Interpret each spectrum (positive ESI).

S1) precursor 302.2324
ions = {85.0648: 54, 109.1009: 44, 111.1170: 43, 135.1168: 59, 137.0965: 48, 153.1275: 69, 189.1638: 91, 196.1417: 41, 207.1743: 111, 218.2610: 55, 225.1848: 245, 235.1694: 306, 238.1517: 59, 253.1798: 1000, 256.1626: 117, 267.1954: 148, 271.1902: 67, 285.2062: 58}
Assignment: Likely formula C16H28O4 ([M+NH4]+, ion C16H32NO4+). Estimated probability 0.97. RT = 1189 s.
Fragment ions: 85.0648 C5H9O+ | 109.1009 C8H13+ | 111.1170 C8H15+ | 135.1168 C10H15+ | 137.0965 C9H13O+ | 153.1275 C10H17O+ | 189.1638 C14H21+ | 207.1743 C14H23O+ (C2H9NO3 lost) | 225.1848 C14H25O2+ (C2H7NO2 lost) | 235.1694 C15H23O2+ (CH9NO2 lost) | 253.1798 C15H25O3+ (CH7NO lost) | 267.1954 C16H27O3+ (H2O + NH3 lost) | 271.1902 C15H27O4+ (CH5N lost) | 285.2062 C16H29O4+ (NH3 lost)

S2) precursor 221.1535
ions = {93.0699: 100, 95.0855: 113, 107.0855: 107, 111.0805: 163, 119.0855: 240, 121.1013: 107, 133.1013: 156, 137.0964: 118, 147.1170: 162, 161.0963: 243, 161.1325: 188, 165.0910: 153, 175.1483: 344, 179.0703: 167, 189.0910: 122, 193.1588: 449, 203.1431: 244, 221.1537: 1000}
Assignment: Composition C14H21O2+; not identified further. Estimated probability 1.00. RT = 1196 s.
Fragment ions: 93.0699 C7H9+ | 95.0855 C7H11+ | 107.0855 C8H11+ | 111.0805 C7H11O+ | 119.0855 C9H11+ | 121.1013 C9H13+ | 133.1013 C10H13+ (C4H8O2 lost) | 137.0964 C9H13O+ (C5H8O lost) | 147.1170 C11H15+ (C3H6O2 lost) | 161.0963 C11H13O+ (C3H8O lost) | 161.1325 C12H17+ (C2H4O2 lost) | 165.0910 C10H13O2+ (C4H8 lost) | 175.1483 C13H19+ (CH2O2 lost) | 193.1588 C13H21O+ (CO lost) | 203.1431 C14H19O+ (H2O lost) | 221.1537 C14H21O2+ precursor

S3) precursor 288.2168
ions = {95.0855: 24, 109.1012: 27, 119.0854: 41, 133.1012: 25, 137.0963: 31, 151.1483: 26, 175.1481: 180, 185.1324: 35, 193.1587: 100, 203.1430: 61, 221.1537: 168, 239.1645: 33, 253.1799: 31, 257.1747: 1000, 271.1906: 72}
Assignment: Composition C15H30NO4+; not identified further. Estimated probability 1.00. RT = 1194 s.
Fragment ions: 119.0854 C9H11+ | 175.1481 C13H19+ | 193.1587 C13H21O+ (C2H9NO3 lost) | 203.1430 C14H19O+ (CH11NO3 lost) | 221.1537 C14H21O2+ (CH9NO2 lost) | 257.1747 C14H25O4+ (CH5N lost) | 271.1906 C15H27O4+ (NH3 lost)

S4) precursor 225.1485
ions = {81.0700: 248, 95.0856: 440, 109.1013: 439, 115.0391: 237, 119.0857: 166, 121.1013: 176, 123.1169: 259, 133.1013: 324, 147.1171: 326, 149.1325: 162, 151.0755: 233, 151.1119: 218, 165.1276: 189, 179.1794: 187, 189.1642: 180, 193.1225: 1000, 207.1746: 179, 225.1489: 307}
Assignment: Composition C13H21O3+; not identified further. Estimated probability 1.00. RT = 1181 s.
Fragment ions: 81.0700 C6H9+ | 95.0856 C7H11+ | 109.1013 C8H13+ | 115.0391 C5H7O3+ | 119.0857 C9H11+ | 121.1013 C9H13+ | 123.1169 C9H15+ | 133.1013 C10H13+ (C3H8O3 lost) | 147.1171 C11H15+ (C2H6O3 lost) | 149.1325 C11H17+ (C2H4O3 lost) | 151.0755 C9H11O2+ (C4H10O lost) | 151.1119 C10H15O+ (C3H6O2 lost) | 165.1276 C11H17O+ (C2H4O2 lost) | 193.1225 C12H17O2+ (CH4O lost) | 225.1489 C13H21O3+ precursor

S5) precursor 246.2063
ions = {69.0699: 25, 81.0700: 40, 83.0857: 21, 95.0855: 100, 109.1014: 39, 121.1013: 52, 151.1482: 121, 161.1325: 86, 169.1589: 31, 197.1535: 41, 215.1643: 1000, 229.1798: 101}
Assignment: Composition C13H28NO3+; not identified further. Estimated probability 1.00. RT = 1184 s.
Fragment ions: 81.0700 C6H9+ | 95.0855 C7H11+ | 121.1013 C9H13+ | 151.1482 C11H19+ (C2H9NO3 lost) | 161.1325 C12H17+ (CH11NO3 lost) | 197.1535 C12H21O2+ (CH7NO lost) | 215.1643 C12H23O3+ (CH5N lost) | 229.1798 C13H25O3+ (NH3 lost)

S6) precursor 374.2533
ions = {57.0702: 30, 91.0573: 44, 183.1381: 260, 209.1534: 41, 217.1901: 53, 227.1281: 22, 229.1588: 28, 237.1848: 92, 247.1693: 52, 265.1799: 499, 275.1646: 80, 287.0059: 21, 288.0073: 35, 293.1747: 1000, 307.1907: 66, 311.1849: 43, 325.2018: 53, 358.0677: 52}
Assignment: Likely formula C19H32O6 ([M+NH4]+, ion C19H36NO6+). Estimated probability 0.97. RT = 1188 s.
Fragment ions: 183.1381 C11H19O2+ | 209.1534 C13H21O2+ | 237.1848 C15H25O2+ | 247.1693 C16H23O2+ | 265.1799 C16H25O3+ | 275.1646 C17H23O3+ (C2H13NO3 lost) | 293.1747 C17H25O4+ (C2H11NO2 lost) | 307.1907 C18H27O4+ (CH9NO2 lost) | 311.1849 C17H27O5+ (C2H9NO lost) | 325.2018 C18H29O5+ (CH7NO lost)
Possible structures for C19H32O6 [M+NH4]+ (probability): 0.11 CCCCCCCCCCC(C(=O)OC)C1(C(=O)OC)CCC(=O)O1 | 0.07 dimethyl 6,12-dioxoheptadecanedioate, COC(=O)CCCCC(=O)CCCCCC(=O)CCCCC(=O)OC | 0.82 not listed

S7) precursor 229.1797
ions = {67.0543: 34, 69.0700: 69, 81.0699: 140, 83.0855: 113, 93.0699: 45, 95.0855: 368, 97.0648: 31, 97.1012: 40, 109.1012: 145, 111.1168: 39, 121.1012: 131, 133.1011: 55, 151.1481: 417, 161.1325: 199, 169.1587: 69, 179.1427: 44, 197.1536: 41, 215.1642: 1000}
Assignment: Composition C13H25O3+; not identified further. Class: Fatty Acyls. Estimated probability 1.00. RT = 1186 s.
Fragment ions: 69.0700 C5H9+ | 81.0699 C6H9+ | 83.0855 C6H11+ | 93.0699 C7H9+ | 95.0855 C7H11+ | 109.1012 C8H13+ | 121.1012 C9H13+ | 133.1011 C10H13+ (C3H12O3 lost) | 151.1481 C11H19+ (C2H6O3 lost) | 161.1325 C12H17+ (CH8O3 lost) | 169.1587 C11H21O+ (C2H4O2 lost) | 179.1427 C12H19O+ (CH6O2 lost) | 197.1536 C12H21O2+ (CH4O lost) | 215.1642 C12H23O3+ (CH2 lost)

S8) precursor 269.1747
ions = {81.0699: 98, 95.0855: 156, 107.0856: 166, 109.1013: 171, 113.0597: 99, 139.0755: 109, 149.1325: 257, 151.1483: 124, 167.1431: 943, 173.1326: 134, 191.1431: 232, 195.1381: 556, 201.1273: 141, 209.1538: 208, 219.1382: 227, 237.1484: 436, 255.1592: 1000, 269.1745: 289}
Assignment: Composition C15H25O4+; not identified further. May be an in-source fragment. Estimated probability 1.00. RT = 1183 s.
Fragment ions: 81.0699 C6H9+ | 95.0855 C7H11+ | 107.0856 C8H11+ | 109.1013 C8H13+ | 113.0597 C6H9O2+ | 139.0755 C8H11O2+ | 149.1325 C11H17+ | 151.1483 C11H19+ | 167.1431 C11H19O+ | 173.1326 C13H17+ (C2H8O4 lost) | 191.1431 C13H19O+ (C2H6O3 lost) | 195.1381 C12H19O2+ (C3H6O2 lost) | 201.1273 C14H17O+ (CH8O3 lost) | 209.1538 C13H21O2+ (C2H4O2 lost) | 219.1382 C14H19O2+ (CH6O2 lost) | 237.1484 C14H21O3+ (CH4O lost) | 255.1592 C14H23O4+ (CH2 lost) | 269.1745 C15H25O4+ precursor

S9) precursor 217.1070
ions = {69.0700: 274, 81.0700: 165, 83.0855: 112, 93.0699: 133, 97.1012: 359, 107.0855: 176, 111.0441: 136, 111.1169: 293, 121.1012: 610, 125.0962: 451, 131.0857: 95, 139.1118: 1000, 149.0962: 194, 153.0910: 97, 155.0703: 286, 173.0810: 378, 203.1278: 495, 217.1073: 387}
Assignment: Composition C10H17O5+; not identified further. Estimated probability 0.97. RT = 1191 s.
Fragment ions: 69.0700 C5H9+ | 81.0700 C6H9+ | 83.0855 C6H11+ | 93.0699 C7H9+ | 97.1012 C7H13+ | 107.0855 C8H11+ | 111.0441 C6H7O2+ | 111.1169 C8H15+ | 121.1012 C9H13+ (CH4O5 lost) | 125.0962 C8H13O+ (C2H4O4 lost) | 139.1118 C9H15O+ (CH2O4 lost) | 153.0910 C9H13O2+ (CH2O2 + H2O lost) | 155.0703 C8H11O3+ (C2H6O2 lost) | 173.0810 C8H13O4+ (C2H4O lost) | 217.1073 C10H17O5+ precursor

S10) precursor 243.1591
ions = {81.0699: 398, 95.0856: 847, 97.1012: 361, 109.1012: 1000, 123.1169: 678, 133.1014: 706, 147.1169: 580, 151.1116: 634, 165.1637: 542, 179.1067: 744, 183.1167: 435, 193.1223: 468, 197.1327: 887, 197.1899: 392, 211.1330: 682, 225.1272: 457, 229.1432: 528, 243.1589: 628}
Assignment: Likely formula C13H22O4 ([M+H]+, ion C13H23O4+). Estimated probability 0.91. RT = 1193 s.
Fragment ions: 81.0699 C6H9+ | 95.0856 C7H11+ | 97.1012 C7H13+ | 109.1012 C8H13+ | 123.1169 C9H15+ | 133.1014 C10H13+ | 147.1169 C11H15+ (C2H8O4 lost) | 151.1116 C10H15O+ (C3H8O3 lost) | 165.1637 C12H21+ (CH2O4 lost) | 179.1067 C11H15O2+ (C2H8O2 lost) | 193.1223 C12H17O2+ (CH6O2 lost) | 211.1330 C12H19O3+ (CH4O lost) | 229.1432 C12H21O4+ (CH2 lost) | 243.1589 C13H23O4+ precursor

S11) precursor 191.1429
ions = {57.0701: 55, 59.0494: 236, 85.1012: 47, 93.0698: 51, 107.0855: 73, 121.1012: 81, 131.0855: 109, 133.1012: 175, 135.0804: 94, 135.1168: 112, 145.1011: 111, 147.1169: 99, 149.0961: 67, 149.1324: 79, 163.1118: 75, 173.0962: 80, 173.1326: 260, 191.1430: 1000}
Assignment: Composition C13H19O+; not identified further. Estimated probability 1.00. Co-elutes with S8, which gives this ion as a fragment: possibly formed in the source. RT = 1187 s.
Fragment ions: 57.0701 C4H9+ | 59.0494 C3H7O+ | 85.1012 C6H13+ | 93.0698 C7H9+ (C6H10O lost) | 107.0855 C8H11+ (C5H8O lost) | 121.1012 C9H13+ (C4H6O lost) | 131.0855 C10H11+ (C3H8O lost) | 133.1012 C10H13+ (C3H6O lost) | 135.0804 C9H11O+ (C4H8 lost) | 135.1168 C10H15+ (C3H4O lost) | 145.1011 C11H13+ (C2H6O lost) | 147.1169 C11H15+ (C2H4O lost) | 149.0961 C10H13O+ (C3H6 lost) | 149.1324 C11H17+ (C2H2O lost) | 163.1118 C11H15O+ (C2H4 lost) | 173.1326 C13H17+ (H2O lost) | 191.1430 C13H19O+ precursor

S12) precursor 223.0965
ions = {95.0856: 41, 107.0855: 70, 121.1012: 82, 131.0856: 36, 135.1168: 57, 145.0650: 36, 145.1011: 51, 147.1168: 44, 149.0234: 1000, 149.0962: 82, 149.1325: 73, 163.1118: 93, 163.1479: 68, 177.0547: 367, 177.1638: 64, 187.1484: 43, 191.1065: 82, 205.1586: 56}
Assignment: Composition C12H15O4+; not identified further. May be an in-source fragment. Estimated probability 1.00. RT = 1197 s.
Fragment ions: 95.0856 C7H11+ | 107.0855 C8H11+ | 121.1012 C9H13+ | 135.1168 C10H15+ (C2O4 lost) | 145.1011 C11H13+ (CH2O4 lost) | 149.0234 C8H5O3+ (C4H10O lost) | 149.0962 C10H13O+ (C2H2O3 lost) | 177.0547 C10H9O3+ (C2H6O lost)

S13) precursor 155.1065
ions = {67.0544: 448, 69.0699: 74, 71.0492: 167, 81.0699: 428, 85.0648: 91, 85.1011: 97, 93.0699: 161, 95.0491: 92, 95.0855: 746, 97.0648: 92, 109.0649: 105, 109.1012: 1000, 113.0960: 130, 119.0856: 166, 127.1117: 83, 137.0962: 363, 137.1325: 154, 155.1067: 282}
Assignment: Composition C9H15O2+; not identified further. Estimated probability 1.00. RT = 1193 s.
Fragment ions: 67.0544 C5H7+ (C4H8O2 lost) | 69.0699 C5H9+ (C4H6O2 lost) | 71.0492 C4H7O+ (C5H8O lost) | 81.0699 C6H9+ (C3H6O2 lost) | 85.0648 C5H9O+ (C4H6O lost) | 85.1011 C6H13+ (C3H2O2 lost) | 93.0699 C7H9+ (C2H6O2 lost) | 95.0491 C6H7O+ (C3H8O lost) | 95.0855 C7H11+ (C2H4O2 lost) | 97.0648 C6H9O+ (C3H6O lost) | 109.0649 C7H9O+ (C2H6O lost) | 109.1012 C8H13+ (CH2O2 lost) | 113.0960 C7H13O+ (C2H2O lost) | 119.0856 C9H11+ (2 H2O lost) | 127.1117 C8H15O+ (CO lost) | 137.0962 C9H13O+ (H2O lost) | 155.1067 C9H15O2+ precursor

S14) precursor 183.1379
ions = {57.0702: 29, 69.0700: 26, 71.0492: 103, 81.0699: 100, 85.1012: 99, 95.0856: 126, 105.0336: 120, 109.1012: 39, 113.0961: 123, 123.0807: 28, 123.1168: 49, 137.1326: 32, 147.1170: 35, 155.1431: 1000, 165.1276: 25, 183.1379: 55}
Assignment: Composition C11H19O2+; not identified further. Estimated probability 1.00. RT = 1190 s.
Fragment ions: 71.0492 C4H7O+ | 81.0699 C6H9+ | 85.1012 C6H13+ (C5H6O2 lost) | 95.0856 C7H11+ (C4H8O2 lost) | 113.0961 C7H13O+ (C4H6O lost) | 123.1168 C9H15+ (C2H4O2 lost) | 155.1431 C10H19O+ (CO lost) | 183.1379 C11H19O2+ precursor

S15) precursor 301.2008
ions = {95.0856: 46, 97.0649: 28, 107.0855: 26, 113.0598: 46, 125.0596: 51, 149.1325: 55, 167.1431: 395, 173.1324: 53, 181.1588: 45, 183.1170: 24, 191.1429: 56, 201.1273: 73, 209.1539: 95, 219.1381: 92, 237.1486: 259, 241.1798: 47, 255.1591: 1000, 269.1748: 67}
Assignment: Likely formula C16H28O5 ([M+H]+, ion C16H29O5+). Estimated probability 0.88. RT = 1182 s.
Fragment ions: 95.0856 C7H11+ | 113.0598 C6H9O2+ | 125.0596 C7H9O2+ | 149.1325 C11H17+ | 167.1431 C11H19O+ | 173.1324 C13H17+ | 181.1588 C12H21O+ | 191.1429 C13H19O+ | 201.1273 C14H17O+ | 209.1539 C13H21O2+ (C3H8O3 lost) | 219.1381 C14H19O2+ (C2H10O3 lost) | 237.1486 C14H21O3+ (C2H8O2 lost) | 241.1798 C14H25O3+ (C2H4O2 lost) | 255.1591 C14H23O4+ (C2H6O lost) | 269.1748 C15H25O4+ (CH4O lost)

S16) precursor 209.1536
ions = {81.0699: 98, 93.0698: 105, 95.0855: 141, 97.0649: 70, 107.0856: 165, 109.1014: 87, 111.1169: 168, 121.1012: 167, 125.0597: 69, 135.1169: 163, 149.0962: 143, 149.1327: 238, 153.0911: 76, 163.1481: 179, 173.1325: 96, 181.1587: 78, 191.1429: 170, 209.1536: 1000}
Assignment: Composition C13H21O2+; not identified further. Estimated probability 0.93. RT = 1180 s.
Fragment ions: 81.0699 C6H9+ | 93.0698 C7H9+ | 95.0855 C7H11+ | 97.0649 C6H9O+ | 107.0856 C8H11+ | 109.1014 C8H13+ | 111.1169 C8H15+ (C5H6O2 lost) | 121.1012 C9H13+ (C4H8O2 lost) | 125.0597 C7H9O2+ (C6H12 lost) | 135.1169 C10H15+ (C3H6O2 lost) | 149.0962 C10H13O+ (C3H8O lost) | 149.1327 C11H17+ (C2H4O2 lost) | 153.0911 C9H13O2+ (C4H8 lost) | 163.1481 C12H19+ (CH2O2 lost) | 173.1325 C13H17+ (2 H2O lost) | 181.1587 C12H21O+ (CO lost) | 191.1429 C13H19O+ (H2O lost) | 209.1536 C13H21O2+ precursor

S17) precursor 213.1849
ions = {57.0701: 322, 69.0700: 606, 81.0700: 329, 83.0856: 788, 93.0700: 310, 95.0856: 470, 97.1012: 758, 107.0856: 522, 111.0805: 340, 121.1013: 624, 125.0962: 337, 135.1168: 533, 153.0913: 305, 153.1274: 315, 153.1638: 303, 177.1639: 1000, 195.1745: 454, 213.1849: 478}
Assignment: Composition C13H25O2+; not identified further. Estimated probability 1.00. RT = 1197 s.
Fragment ions: 57.0701 C4H9+ | 69.0700 C5H9+ | 81.0700 C6H9+ | 83.0856 C6H11+ | 93.0700 C7H9+ | 95.0856 C7H11+ | 97.1012 C7H13+ | 107.0856 C8H11+ | 111.0805 C7H11O+ | 125.0962 C8H13O+ (C5H12O lost) | 135.1168 C10H15+ (C3H10O2 lost) | 153.1274 C10H17O+ (C3H8O lost) | 153.1638 C11H21+ (C2H4O2 lost) | 177.1639 C13H21+ (2 H2O lost) | 195.1745 C13H23O+ (H2O lost) | 213.1849 C13H25O2+ precursor

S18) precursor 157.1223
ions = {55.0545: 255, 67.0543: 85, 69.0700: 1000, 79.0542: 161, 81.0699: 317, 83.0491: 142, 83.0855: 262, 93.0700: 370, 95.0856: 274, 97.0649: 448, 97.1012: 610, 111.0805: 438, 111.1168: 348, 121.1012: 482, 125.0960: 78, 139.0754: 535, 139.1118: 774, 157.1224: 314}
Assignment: Likely formula C9H16O2 ([M+H]+, ion C9H17O2+). Class: Lactones. Estimated probability 0.94. RT = 1178 s.
Fragment ions: 55.0545 C4H7+ | 67.0543 C5H7+ (C4H10O2 lost) | 69.0700 C5H9+ (C4H8O2 lost) | 79.0542 C6H7+ (C3H10O2 lost) | 81.0699 C6H9+ (C3H8O2 lost) | 83.0491 C5H7O+ (C4H10O lost) | 83.0855 C6H11+ (C3H6O2 lost) | 93.0700 C7H9+ (C2H8O2 lost) | 95.0856 C7H11+ (C2H6O2 lost) | 97.0649 C6H9O+ (C3H8O lost) | 97.1012 C7H13+ (C2H4O2 lost) | 111.0805 C7H11O+ (C2H6O lost) | 111.1168 C8H15+ (CH2O2 lost) | 121.1012 C9H13+ (2 H2O lost) | 125.0960 C8H13O+ (CH4O lost) | 139.1118 C9H15O+ (H2O lost) | 157.1224 C9H17O2+ precursor
Possible structures for C9H16O2 [M+H]+ (probability): 0.03 Hept-trans-2-en-1-yl acetate, CCCCC=CCOC(C)=O | 0.03 hex-2-en-1-yl propanoate, CCCC=CCOC(=O)CC | 0.03 Delta-nonalactone, CCCCC1CCCC(=O)O1 | 0.03 Allyl hexanoate, C=CCOC(=O)CCCCC | 0.88 not listed

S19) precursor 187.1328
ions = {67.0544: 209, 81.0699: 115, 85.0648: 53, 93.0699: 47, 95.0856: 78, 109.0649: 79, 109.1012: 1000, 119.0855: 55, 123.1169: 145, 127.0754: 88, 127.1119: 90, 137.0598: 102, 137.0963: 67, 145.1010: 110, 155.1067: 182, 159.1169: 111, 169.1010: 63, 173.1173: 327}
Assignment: Composition C10H19O3+; not identified further. Estimated probability 1.00. RT = 1197 s.
Fragment ions: 67.0544 C5H7+ | 81.0699 C6H9+ | 85.0648 C5H9O+ | 93.0699 C7H9+ (C3H10O3 lost) | 95.0856 C7H11+ (C3H8O3 lost) | 109.0649 C7H9O+ (C3H10O2 lost) | 109.1012 C8H13+ (C2H6O3 lost) | 119.0855 C9H11+ (CH8O3 lost) | 123.1169 C9H15+ (CH2O2 + H2O lost) | 127.0754 C7H11O2+ (C3H8O lost) | 127.1119 C8H15O+ (C2H4O2 lost) | 137.0963 C9H13O+ (CH6O2 lost) | 155.1067 C9H15O2+ (CH4O lost) | 173.1173 C9H17O3+ (CH2 lost)

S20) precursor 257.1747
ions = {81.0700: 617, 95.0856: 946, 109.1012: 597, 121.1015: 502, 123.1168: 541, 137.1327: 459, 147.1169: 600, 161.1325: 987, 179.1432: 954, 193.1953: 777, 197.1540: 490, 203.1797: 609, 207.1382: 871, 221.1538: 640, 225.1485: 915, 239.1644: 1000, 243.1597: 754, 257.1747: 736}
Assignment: Composition C14H25O4+; not identified further. Estimated probability 0.95. RT = 1179 s.
Fragment ions: 81.0700 C6H9+ | 95.0856 C7H11+ | 109.1012 C8H13+ | 121.1015 C9H13+ | 123.1168 C9H15+ | 137.1327 C10H17+ | 147.1169 C11H15+ | 161.1325 C12H17+ (C2H8O4 lost) | 179.1432 C12H19O+ (C2H6O3 lost) | 197.1540 C12H21O2+ (C2H4O2 lost) | 207.1382 C13H19O2+ (CH6O2 lost) | 221.1538 C14H21O2+ (2 H2O lost) | 225.1485 C13H21O3+ (CH4O lost) | 239.1644 C14H23O3+ (H2O lost) | 243.1597 C13H23O4+ (CH2 lost) | 257.1747 C14H25O4+ precursor

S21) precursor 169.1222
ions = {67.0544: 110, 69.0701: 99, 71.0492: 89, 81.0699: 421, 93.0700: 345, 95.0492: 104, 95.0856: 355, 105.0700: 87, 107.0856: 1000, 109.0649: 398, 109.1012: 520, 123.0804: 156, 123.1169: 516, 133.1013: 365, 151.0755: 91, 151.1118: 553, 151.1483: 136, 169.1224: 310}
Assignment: Composition C10H17O2+; not identified further. Estimated probability 1.00. RT = 1191 s.
Fragment ions: 67.0544 C5H7+ | 69.0701 C5H9+ | 71.0492 C4H7O+ (C6H10O lost) | 81.0699 C6H9+ (C4H8O2 lost) | 93.0700 C7H9+ (C3H8O2 lost) | 95.0492 C6H7O+ (C4H10O lost) | 95.0856 C7H11+ (C3H6O2 lost) | 105.0700 C8H9+ (C2H8O2 lost) | 107.0856 C8H11+ (C2H6O2 lost) | 109.0649 C7H9O+ (C3H8O lost) | 109.1012 C8H13+ (C2H4O2 lost) | 123.0804 C8H11O+ (C2H6O lost) | 123.1169 C9H15+ (CH2O2 lost) | 133.1013 C10H13+ (2 H2O lost) | 151.1118 C10H15O+ (H2O lost) | 169.1224 C10H17O2+ precursor

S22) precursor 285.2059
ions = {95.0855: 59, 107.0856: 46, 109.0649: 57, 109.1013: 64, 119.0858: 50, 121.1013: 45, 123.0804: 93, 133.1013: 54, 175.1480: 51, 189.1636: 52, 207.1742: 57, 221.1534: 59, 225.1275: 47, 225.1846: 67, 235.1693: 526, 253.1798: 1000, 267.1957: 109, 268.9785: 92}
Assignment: Likely formula C16H28O4 ([M+H]+, ion C16H29O4+). Estimated probability 0.93. RT = 1184 s.
Fragment ions: 95.0855 C7H11+ | 107.0856 C8H11+ | 109.0649 C7H9O+ | 109.1013 C8H13+ | 119.0858 C9H11+ | 121.1013 C9H13+ | 123.0804 C8H11O+ | 133.1013 C10H13+ | 175.1480 C13H19+ | 189.1636 C14H21+ (C2H8O4 lost) | 207.1742 C14H23O+ (C2H6O3 lost) | 221.1534 C14H21O2+ (C2H8O2 lost) | 225.1846 C14H25O2+ (C2H4O2 lost) | 235.1693 C15H23O2+ (CH6O2 lost) | 253.1798 C15H25O3+ (CH4O lost) | 267.1957 C16H27O3+ (H2O lost)

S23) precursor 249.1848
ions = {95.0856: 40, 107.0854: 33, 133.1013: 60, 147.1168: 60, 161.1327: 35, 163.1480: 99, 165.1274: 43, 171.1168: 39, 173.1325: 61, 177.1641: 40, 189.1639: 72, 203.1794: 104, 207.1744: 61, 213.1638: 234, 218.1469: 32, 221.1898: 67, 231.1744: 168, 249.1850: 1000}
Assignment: Composition C16H25O2+; not identified further. Estimated probability 1.00. RT = 1184 s.
Fragment ions: 95.0856 C7H11+ | 107.0854 C8H11+ | 133.1013 C10H13+ | 147.1168 C11H15+ | 161.1327 C12H17+ (C4H8O2 lost) | 163.1480 C12H19+ (C4H6O2 lost) | 165.1274 C11H17O+ (C5H8O lost) | 171.1168 C13H15+ (C3H10O2 lost) | 173.1325 C13H17+ (C3H8O2 lost) | 177.1641 C13H21+ (C3H4O2 lost) | 189.1639 C14H21+ (C2H4O2 lost) | 203.1794 C15H23+ (CH2O2 lost) | 207.1744 C14H23O+ (C2H2O lost) | 213.1638 C16H21+ (2 H2O lost) | 221.1898 C15H25O+ (CO lost) | 231.1744 C16H23O+ (H2O lost) | 249.1850 C16H25O2+ precursor

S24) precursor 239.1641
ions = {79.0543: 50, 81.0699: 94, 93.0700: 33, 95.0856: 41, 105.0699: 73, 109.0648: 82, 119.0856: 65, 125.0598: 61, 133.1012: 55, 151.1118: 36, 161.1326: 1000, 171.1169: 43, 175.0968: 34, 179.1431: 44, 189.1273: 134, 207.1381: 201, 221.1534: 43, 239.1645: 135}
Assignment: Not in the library, but it fragments like Methyl jasmonate (CCC=CCC1C(=O)CCC1CC(=O)OC) offset by +14.0157 = +CH2. That gives C14H22O3 ([M+H]+). The formula is firmer than the structure. Co-elutes with S20, which gives this ion as a fragment: possibly formed in the source. RT = 1180 s.
Fragment ions: 79.0543 C6H7+ | 81.0699 C6H9+ | 93.0700 C7H9+ | 95.0856 C7H11+ | 105.0699 C8H9+ | 109.0648 C7H9O+ | 119.0856 C9H11+ | 133.1012 C10H13+ | 151.1118 C10H15O+ (C4H8O2 lost) | 161.1326 C12H17+ (C2H6O3 lost) | 179.1431 C12H19O+ (C2H4O2 lost) | 189.1273 C13H17O+ (CH6O2 lost) | 207.1381 C13H19O2+ (CH4O lost) | 221.1534 C14H21O2+ (H2O lost) | 239.1645 C14H23O3+ precursor

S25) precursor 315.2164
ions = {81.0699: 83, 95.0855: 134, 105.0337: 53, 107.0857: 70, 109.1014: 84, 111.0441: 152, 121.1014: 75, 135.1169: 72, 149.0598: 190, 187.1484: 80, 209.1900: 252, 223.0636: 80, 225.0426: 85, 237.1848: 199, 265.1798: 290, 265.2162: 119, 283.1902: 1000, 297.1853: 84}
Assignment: Likely formula C17H30O5 ([M+H]+, ion C17H31O5+). Estimated probability 0.90. RT = 1194 s.
Fragment ions: 81.0699 C6H9+ | 95.0855 C7H11+ | 105.0337 C7H5O+ | 107.0857 C8H11+ | 109.1014 C8H13+ | 111.0441 C6H7O2+ | 121.1014 C9H13+ | 135.1169 C10H15+ | 149.0598 C9H9O2+ | 187.1484 C14H19+ | 209.1900 C14H25O+ | 237.1848 C15H25O2+ (C2H6O3 lost) | 265.1798 C16H25O3+ (CH6O2 lost) | 283.1902 C16H27O4+ (CH4O lost)

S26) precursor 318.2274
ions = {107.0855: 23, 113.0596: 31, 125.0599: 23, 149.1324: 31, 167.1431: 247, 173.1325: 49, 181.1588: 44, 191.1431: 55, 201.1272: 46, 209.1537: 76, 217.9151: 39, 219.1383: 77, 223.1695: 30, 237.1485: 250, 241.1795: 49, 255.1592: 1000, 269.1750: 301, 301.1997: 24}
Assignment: Composition C16H32NO5+; not identified further. Estimated probability 1.00. RT = 1183 s.
Fragment ions: 167.1431 C11H19O+ | 173.1325 C13H17+ | 181.1588 C12H21O+ | 191.1431 C13H19O+ | 201.1272 C14H17O+ | 209.1537 C13H21O2+ | 219.1383 C14H19O2+ (C2H13NO3 lost) | 237.1485 C14H21O3+ (C2H11NO2 lost) | 241.1795 C14H25O3+ (C2H7NO2 lost) | 255.1592 C14H23O4+ (C2H9NO lost) | 269.1750 C15H25O4+ (CH7NO lost)

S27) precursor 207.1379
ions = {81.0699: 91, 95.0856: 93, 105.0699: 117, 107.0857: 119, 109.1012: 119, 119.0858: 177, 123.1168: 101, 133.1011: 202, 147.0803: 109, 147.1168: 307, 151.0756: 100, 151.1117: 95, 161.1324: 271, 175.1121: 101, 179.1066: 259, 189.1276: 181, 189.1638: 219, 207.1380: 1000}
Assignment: Composition C13H19O2+; not identified further. Estimated probability 1.00. RT = 1189 s.
Fragment ions: 81.0699 C6H9+ | 95.0856 C7H11+ | 105.0699 C8H9+ | 107.0857 C8H11+ | 109.1012 C8H13+ (C5H6O2 lost) | 119.0858 C9H11+ (C4H8O2 lost) | 123.1168 C9H15+ (C4H4O2 lost) | 133.1011 C10H13+ (C3H6O2 lost) | 147.0803 C10H11O+ (C3H8O lost) | 147.1168 C11H15+ (C2H4O2 lost) | 151.0756 C9H11O2+ (C4H8 lost) | 151.1117 C10H15O+ (C3H4O lost) | 161.1324 C12H17+ (CH2O2 lost) | 175.1121 C12H15O+ (CH4O lost) | 179.1066 C11H15O2+ (C2H4 lost) | 189.1276 C13H17O+ (H2O lost) | 207.1380 C13H19O2+ precursor

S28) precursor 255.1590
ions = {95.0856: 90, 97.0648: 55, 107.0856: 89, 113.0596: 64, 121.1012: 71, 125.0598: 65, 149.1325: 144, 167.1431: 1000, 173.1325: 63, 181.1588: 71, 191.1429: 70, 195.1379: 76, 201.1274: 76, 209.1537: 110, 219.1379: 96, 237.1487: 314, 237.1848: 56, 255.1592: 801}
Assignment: Composition C14H23O4+; not identified further. Estimated probability 0.99. Possibly an in-source product of S26. RT = 1182 s.
Fragment ions: 95.0856 C7H11+ | 97.0648 C6H9O+ | 107.0856 C8H11+ | 113.0596 C6H9O2+ | 121.1012 C9H13+ | 125.0598 C7H9O2+ | 149.1325 C11H17+ | 167.1431 C11H19O+ (C3H4O3 lost) | 173.1325 C13H17+ (CH6O4 lost) | 181.1588 C12H21O+ (C2H2O3 lost) | 191.1429 C13H19O+ (CH2O2 + H2O lost) | 195.1379 C12H19O2+ (C2H4O2 lost) | 201.1274 C14H17O+ (3 H2O lost) | 209.1537 C13H21O2+ (CH2O2 lost) | 219.1379 C14H19O2+ (2 H2O lost) | 237.1487 C14H21O3+ (H2O lost) | 255.1592 C14H23O4+ precursor

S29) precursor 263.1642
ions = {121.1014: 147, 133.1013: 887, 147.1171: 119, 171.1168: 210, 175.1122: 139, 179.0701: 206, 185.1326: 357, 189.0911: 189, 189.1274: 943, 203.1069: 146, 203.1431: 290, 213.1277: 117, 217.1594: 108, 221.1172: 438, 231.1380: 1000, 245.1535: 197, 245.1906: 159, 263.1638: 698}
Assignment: Composition C16H23O3+; not identified further. Estimated probability 1.00. RT = 1198 s.
Fragment ions: 121.1014 C9H13+ | 133.1013 C10H13+ | 147.1171 C11H15+ | 171.1168 C13H15+ (C3H8O3 lost) | 175.1122 C12H15O+ (C4H8O2 lost) | 179.0701 C10H11O3+ (C6H12 lost) | 185.1326 C14H17+ (C2H6O3 lost) | 189.0911 C12H13O2+ (C4H10O lost) | 189.1274 C13H17O+ (C3H6O2 lost) | 203.1069 C13H15O2+ (C3H8O lost) | 203.1431 C14H19O+ (C2H4O2 lost) | 213.1277 C15H17O+ (CH6O2 lost) | 217.1594 C15H21O+ (CH2O2 lost) | 221.1172 C13H17O3+ (C3H6 lost) | 231.1380 C15H19O2+ (CH4O lost) | 245.1535 C16H21O2+ (H2O lost) | 263.1638 C16H23O3+ precursor

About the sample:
Source given for the study: environmental samples
Material: algae extract 5% in marine DOM
Extract: PPL solid-phase extraction
Method: laboratory 24
Dataset: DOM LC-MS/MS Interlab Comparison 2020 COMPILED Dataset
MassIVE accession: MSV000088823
